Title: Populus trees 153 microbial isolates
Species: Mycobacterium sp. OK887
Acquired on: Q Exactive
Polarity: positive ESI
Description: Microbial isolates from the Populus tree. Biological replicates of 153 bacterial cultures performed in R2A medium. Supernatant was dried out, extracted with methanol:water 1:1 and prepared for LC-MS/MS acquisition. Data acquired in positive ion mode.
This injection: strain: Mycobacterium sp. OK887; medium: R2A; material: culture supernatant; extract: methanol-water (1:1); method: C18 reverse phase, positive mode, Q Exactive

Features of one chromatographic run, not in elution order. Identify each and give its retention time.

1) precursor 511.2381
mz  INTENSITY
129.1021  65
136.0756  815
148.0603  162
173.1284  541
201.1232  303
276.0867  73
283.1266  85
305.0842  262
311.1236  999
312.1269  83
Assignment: Likely formula C23H34N4O9 ([M+H]+, ion C23H35N4O9+). Estimated probability 0.99. Eluted at 0.96 min.
Peaks: 136.0756 C8H10NO+; 148.0603 C5H10NO4+; 173.1284 C8H17N2O2+; 201.1232 C9H17N2O3+; 276.0867 C14H14NO5+; 311.1236 C14H19N2O6+

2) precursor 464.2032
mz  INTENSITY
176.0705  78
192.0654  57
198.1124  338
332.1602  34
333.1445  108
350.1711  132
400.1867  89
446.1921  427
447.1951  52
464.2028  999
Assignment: Formula C22H29N3O8 ([M+H]+), rings plus double bonds: 10. No structure assigned. Eluted at 4.26 min.
Peaks: 176.0705 C10H10NO2+; 192.0654 C10H10NO3+; 198.1124 C10H16NO3+; 332.1602 C17H22N3O4+; 333.1445 C17H21N2O5+; 350.1711 C17H24N3O5+; 400.1867 C21H26N3O5+ (loss of CH2O2 + H2O); 446.1921 C22H28N3O7+ (loss of H2O); 464.2028 precursor

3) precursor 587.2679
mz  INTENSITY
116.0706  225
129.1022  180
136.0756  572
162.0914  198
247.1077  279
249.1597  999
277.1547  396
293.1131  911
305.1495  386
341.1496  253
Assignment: Likely formula C29H38N4O9 ([M+H]+, ion C29H39N4O9+). Estimated probability 0.98. Eluted at 2.59 min.
Peaks: 116.0706 C5H10NO2+; 136.0756 C8H10NO+; 162.0914 C10H12NO+; 247.1077 C13H15N2O3+; 249.1597 C14H21N2O2+; 277.1547 C15H21N2O3+; 293.1131 C14H17N2O5+; 305.1495 C16H21N2O4+; 341.1496 C19H21N2O4+

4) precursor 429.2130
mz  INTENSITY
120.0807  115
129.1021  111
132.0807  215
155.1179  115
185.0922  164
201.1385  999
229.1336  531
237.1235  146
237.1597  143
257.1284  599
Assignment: Likely formula C22H28N4O5 ([M+H]+, ion C22H29N4O5+). Class: Carboxylic acids and derivatives. Estimated probability 0.90. Eluted at 2.51 min.
Peaks: 132.0807 C9H10N+; 155.1179 C8H15N2O+; 185.0922 C8H13N2O3+; 201.1385 C13H17N2+; 229.1336 C14H17N2O+; 237.1235 C12H17N2O3+; 237.1597 C13H21N2O2+; 257.1284 C15H17N2O2+

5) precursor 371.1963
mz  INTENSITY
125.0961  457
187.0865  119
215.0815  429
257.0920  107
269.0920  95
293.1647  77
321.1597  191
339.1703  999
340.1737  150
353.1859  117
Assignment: Likely formula C21H26N2O4 ([M+H]+, ion C21H27N2O4+). Estimated probability 0.88. Eluted at 6.68 min.
Peaks: 125.0961 C8H13O+; 187.0865 C11H11N2O+; 215.0815 C12H11N2O2+; 257.0920 C14H13N2O3+; 269.0920 C15H13N2O3+; 293.1647 C19H21N2O+ (loss of C2H6O3); 321.1597 C20H21N2O2+ (loss of CH6O2); 339.1703 C20H23N2O3+ (loss of CH4O); 353.1859 C21H25N2O3+ (loss of H2O)

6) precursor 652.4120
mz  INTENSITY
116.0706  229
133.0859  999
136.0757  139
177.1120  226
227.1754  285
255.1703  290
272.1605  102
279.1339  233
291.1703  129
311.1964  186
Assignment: The ion is C28H62NO15+. Class: Organooxygen compounds. Estimated probability 0.97. Eluted at 3.07 min.
Peaks: 133.0859 C6H13O3+; 177.1120 C8H17O4+

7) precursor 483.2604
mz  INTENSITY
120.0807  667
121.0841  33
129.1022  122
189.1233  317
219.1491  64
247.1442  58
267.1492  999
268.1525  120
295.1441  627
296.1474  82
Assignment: Likely formula C26H34N4O5 ([M+H]+, ion C26H35N4O5+). Estimated probability 0.96. Eluted at 3.07 min.
Structure candidates for C26H34N4O5 [M+H]+, most likely first: CC(NC(=O)C(NC(=O)C(Cc1ccccc1)NC(=O)C(N)Cc1ccccc1)C(C)C)C(=O)O (in silico), p=0.14; other, p=0.86
Peaks: 189.1233 C8H17N2O3+; 219.1491 C13H19N2O+; 247.1442 C14H19N2O2+; 267.1492 C17H19N2O+; 295.1441 C18H19N2O2+

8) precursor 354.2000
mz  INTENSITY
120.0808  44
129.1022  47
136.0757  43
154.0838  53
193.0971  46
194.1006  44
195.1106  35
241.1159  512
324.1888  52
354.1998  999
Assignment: Likely formula C15H29N3O5 ([M+Na]+, ion C15H29N3NaO5+). Estimated probability 0.97. Eluted at 2.32 min.
Peaks: 136.0757 C8H10NO+; 154.0838 C6H13NNaO2+; 193.0971 C10H13N2O2+; 195.1106 C8H16N2NaO2+; 241.1159 C9H18N2NaO4+; 324.1888 C14H27N3NaO4+ (loss of CH2O); 354.1998 precursor

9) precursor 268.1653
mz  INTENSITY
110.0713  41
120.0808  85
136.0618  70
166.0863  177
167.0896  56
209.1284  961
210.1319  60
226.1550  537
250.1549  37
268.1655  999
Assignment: The ion is C13H22N3O3+. Class: Carboxylic acids and derivatives. Estimated probability 1.00. Eluted at 1.13 min.
Peaks: 110.0713 C5H8N3+; 166.0863 C9H12NO2+; 209.1284 C11H17N2O2+ (loss of C2H5NO); 226.1550 C11H20N3O2+ (loss of C2H2O); 268.1655 precursor

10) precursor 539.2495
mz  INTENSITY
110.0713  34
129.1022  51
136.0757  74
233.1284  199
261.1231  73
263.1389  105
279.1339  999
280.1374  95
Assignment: The ion is C28H35N4O7+. Estimated probability 1.00. Eluted at 2.19 min.
Peaks: 136.0757 C8H10NO+; 233.1284 C13H17N2O2+; 261.1231 C14H17N2O3+; 263.1389 C14H19N2O3+; 279.1339 C14H19N2O4+

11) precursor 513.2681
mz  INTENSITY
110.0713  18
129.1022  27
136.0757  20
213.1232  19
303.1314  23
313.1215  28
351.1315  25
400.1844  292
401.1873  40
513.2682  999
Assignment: Likely formula C25H38N4O6 ([M+Na]+, ion C25H38N4NaO6+). Estimated probability 0.99. Eluted at 2.72 min.
Peaks: 110.0713 C5H8N3+; 136.0757 C8H10NO+; 213.1232 C10H17N2O3+; 313.1215 C22H17O2+; 400.1844 C19H27N3NaO5+; 513.2682 precursor

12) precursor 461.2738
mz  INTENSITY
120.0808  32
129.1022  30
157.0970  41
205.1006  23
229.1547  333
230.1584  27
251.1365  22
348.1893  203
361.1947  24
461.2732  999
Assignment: Likely formula C22H38N4O5 ([M+Na]+, ion C22H38N4NaO5+). Another ion of the same compound would help confirm this. Estimated probability 0.92. Eluted at 3.06 min.
Peaks: 157.0970 C7H13N2O2+; 205.1006 C16H13+; 229.1547 C11H21N2O3+; 251.1365 C11H20N2NaO3+; 348.1893 C16H27N3NaO4+; 461.2732 precursor

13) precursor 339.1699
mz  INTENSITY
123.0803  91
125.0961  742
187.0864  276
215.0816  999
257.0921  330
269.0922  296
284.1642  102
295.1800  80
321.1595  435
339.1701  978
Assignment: The ion is C20H23N2O3+. Estimated probability 0.97. Eluted at 6.69 min.
Peaks: 123.0803 C8H11O+; 125.0961 C8H13O+; 187.0864 C11H11N2O+; 215.0816 C12H11N2O2+; 257.0921 C14H13N2O3+ (loss of C6H10); 269.0922 C15H13N2O3+ (loss of C5H10); 284.1642 C18H22NO2+ (loss of C2HNO); 295.1800 C19H23N2O+ (loss of CO2); 321.1595 C20H21N2O2+ (loss of H2O); 339.1701 precursor

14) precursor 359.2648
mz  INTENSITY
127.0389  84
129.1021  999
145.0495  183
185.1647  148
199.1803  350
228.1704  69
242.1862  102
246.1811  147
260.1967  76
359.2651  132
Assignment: Likely formula C17H34N4O4 ([M+H]+, ion C17H35N4O4+). Class: Polypeptides. Estimated probability 0.96. Eluted at 1.06 min.
Peaks: 127.0389 C6H7O3+; 145.0495 C6H9O4+; 185.1647 C10H21N2O+; 199.1803 C11H23N2O+; 228.1704 C11H22N3O2+; 242.1862 C12H24N3O2+; 246.1811 C11H24N3O3+; 260.1967 C12H26N3O3+ (loss of C5H9NO); 359.2651 precursor

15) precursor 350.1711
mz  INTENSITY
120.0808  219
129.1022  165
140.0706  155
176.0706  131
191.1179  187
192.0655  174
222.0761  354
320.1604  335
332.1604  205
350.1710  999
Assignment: Likely formula C17H23N3O5 ([M+H]+, ion C17H24N3O5+). Estimated probability 0.79. Eluted at 3.17 min.
Peaks: 140.0706 C7H10NO2+; 176.0706 C10H10NO2+; 191.1179 C11H15N2O+; 192.0655 C10H10NO3+; 222.0761 C11H12NO4+; 320.1604 C16H22N3O4+ (loss of CH2O); 332.1604 C17H22N3O4+ (loss of H2O); 350.1710 precursor

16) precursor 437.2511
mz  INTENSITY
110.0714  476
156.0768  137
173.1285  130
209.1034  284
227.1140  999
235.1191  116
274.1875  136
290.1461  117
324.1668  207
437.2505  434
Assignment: Likely formula C20H32N6O5 ([M+H]+, ion C20H33N6O5+). Class: Polypeptides. Estimated probability 0.99. Eluted at 0.77 min.
Peaks: 110.0714 C5H8N3+; 156.0768 C6H10N3O2+; 173.1285 C8H17N2O2+; 209.1034 C9H13N4O2+; 227.1140 C9H15N4O3+; 235.1191 C11H15N4O2+; 274.1875 C11H24N5O3+; 290.1461 C10H20N5O5+; 324.1668 C14H22N5O4+; 437.2505 precursor

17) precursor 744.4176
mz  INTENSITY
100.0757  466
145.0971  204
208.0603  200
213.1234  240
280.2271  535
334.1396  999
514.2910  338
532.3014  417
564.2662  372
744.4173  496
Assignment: Likely formula C38H57N5O10 ([M+H]+, ion C38H58N5O10+). Class: Peptidomimetics. Estimated probability 0.97. Eluted at 7.60 min.
Structure candidates for C38H57N5O10 [M+H]+, most likely first: CCCCCCCCCC=CC(=O)N(O)CCCCC(NC(=O)C1COC(c2ccccc2O)=N1)C(=O)OC(C)CC(=O)NC1CCCCN(O)C1=O (in silico), p=0.10; other, p=0.90
Peaks: 100.0757 C5H10NO+; 145.0971 C6H13N2O2+; 208.0603 C10H10NO4+; 213.1234 C10H17N2O3+; 280.2271 C17H30NO2+; 334.1396 C16H20N3O5+; 514.2910 C28H40N3O6+; 532.3014 C28H42N3O7+; 564.2662 C26H38N5O9+; 744.4173 precursor

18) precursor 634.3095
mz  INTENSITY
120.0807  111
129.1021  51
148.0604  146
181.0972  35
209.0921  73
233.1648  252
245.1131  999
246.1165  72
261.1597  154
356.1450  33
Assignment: Likely formula C30H43N5O10 ([M+H]+, ion C30H44N5O10+). Estimated probability 0.97. Eluted at 2.48 min.
Peaks: 148.0604 C5H10NO4+; 209.0921 C10H13N2O3+; 233.1648 C14H21N2O+; 245.1131 C10H17N2O5+; 261.1597 C15H21N2O2+

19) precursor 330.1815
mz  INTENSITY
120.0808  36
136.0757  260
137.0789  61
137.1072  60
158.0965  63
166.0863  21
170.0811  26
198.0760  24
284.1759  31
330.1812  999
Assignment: Likely formula C18H23N3O3 ([M+H]+, ion C18H24N3O3+). Class: Carboxylic acids and derivatives. Estimated probability 0.81. Eluted at 2.79 min.
Peaks: 136.0757 C8H10NO+; 137.1072 C8H13N2+; 158.0965 C11H12N+; 166.0863 C9H12NO2+; 170.0811 C8H12NO3+; 284.1759 C17H22N3O+ (loss of CH2O2); 330.1812 precursor

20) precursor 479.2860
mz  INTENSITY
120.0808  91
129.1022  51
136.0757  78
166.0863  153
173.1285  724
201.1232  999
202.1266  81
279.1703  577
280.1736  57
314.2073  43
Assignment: Likely formula C24H38N4O6 ([M+H]+, ion C24H39N4O6+). Class: Polypeptides. Estimated probability 0.96. Eluted at 3.16 min.
Peaks: 136.0757 C8H10NO+; 166.0863 C9H12NO2+; 173.1285 C8H17N2O2+; 201.1232 C9H17N2O3+; 279.1703 C15H23N2O3+; 314.2073 C15H28N3O4+

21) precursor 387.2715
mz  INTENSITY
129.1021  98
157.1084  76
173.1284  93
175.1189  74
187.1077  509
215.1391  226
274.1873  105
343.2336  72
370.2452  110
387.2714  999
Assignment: Likely formula C17H34N6O4 ([M+H]+, ion C17H35N6O4+). Class: Polypeptides. Estimated probability 0.93. Eluted at 0.66 min.
Peaks: 157.1084 C6H13N4O+; 173.1284 C8H17N2O2+; 175.1189 C6H15N4O2+; 187.1077 C8H15N2O3+; 215.1391 C10H19N2O3+; 274.1873 C11H24N5O3+; 343.2336 C16H31N4O4+ (loss of CH4N2); 370.2452 C17H32N5O4+ (loss of NH3); 387.2714 precursor

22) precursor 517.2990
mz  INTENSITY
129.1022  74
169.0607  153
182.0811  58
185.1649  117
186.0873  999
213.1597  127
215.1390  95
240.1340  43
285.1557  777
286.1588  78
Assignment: Likely formula C22H40N6O8 ([M+H]+, ion C22H41N6O8+). Estimated probability 0.90. Eluted at 1.24 min.
Peaks: 169.0607 C7H9N2O3+; 182.0811 C9H12NO3+; 185.1649 C10H21N2O+; 186.0873 C7H12N3O3+; 213.1597 C11H21N2O2+; 215.1390 C10H19N2O3+; 240.1340 C11H18N3O3+

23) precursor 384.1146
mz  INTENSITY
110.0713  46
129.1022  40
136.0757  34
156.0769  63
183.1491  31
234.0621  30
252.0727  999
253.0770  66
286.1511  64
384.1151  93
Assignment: C14H17N5O8, [M+H]+: S-N6-succinyladenosine or an isomer (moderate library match). O1C(CO)C(O)C(O)C1n1cnc2c(NC(CC(=O)O)C(=O)O)ncnc21. Eluted at 0.69 min.
Peaks: 234.0621 C9H8N5O3+; 252.0727 C9H10N5O4+; 384.1151 precursor

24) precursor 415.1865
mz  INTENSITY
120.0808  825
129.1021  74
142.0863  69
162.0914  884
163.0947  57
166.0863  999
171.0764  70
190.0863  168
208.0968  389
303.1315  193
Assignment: The ion is C22H27N2O6+. Class: Carboxylic acids and derivatives. Estimated probability 0.98. Eluted at 2.64 min.
Structure candidates for C11H13NO3 [2M+H]+, most likely first: N-acetylphenylalanine, CC(=O)NC(Cc1ccccc1)C(=O)O, p=0.30; other, p=0.70
Peaks: 142.0863 C7H12NO2+; 162.0914 C10H12NO+; 166.0863 C9H12NO2+; 171.0764 C7H11N2O3+; 190.0863 C11H12NO2+; 208.0968 C11H14NO3+

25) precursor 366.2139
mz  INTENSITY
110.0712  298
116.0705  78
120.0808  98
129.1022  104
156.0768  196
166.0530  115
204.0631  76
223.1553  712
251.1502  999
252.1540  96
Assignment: Likely formula C17H27N5O4 ([M+H]+, ion C17H28N5O4+). Estimated probability 0.96. Eluted at 1.07 min.
Peaks: 110.0712 C5H8N3+; 116.0705 C5H10NO2+; 156.0768 C6H10N3O2+; 166.0530 C11H6N2+•; 223.1553 C11H19N4O+; 251.1502 C12H19N4O2+
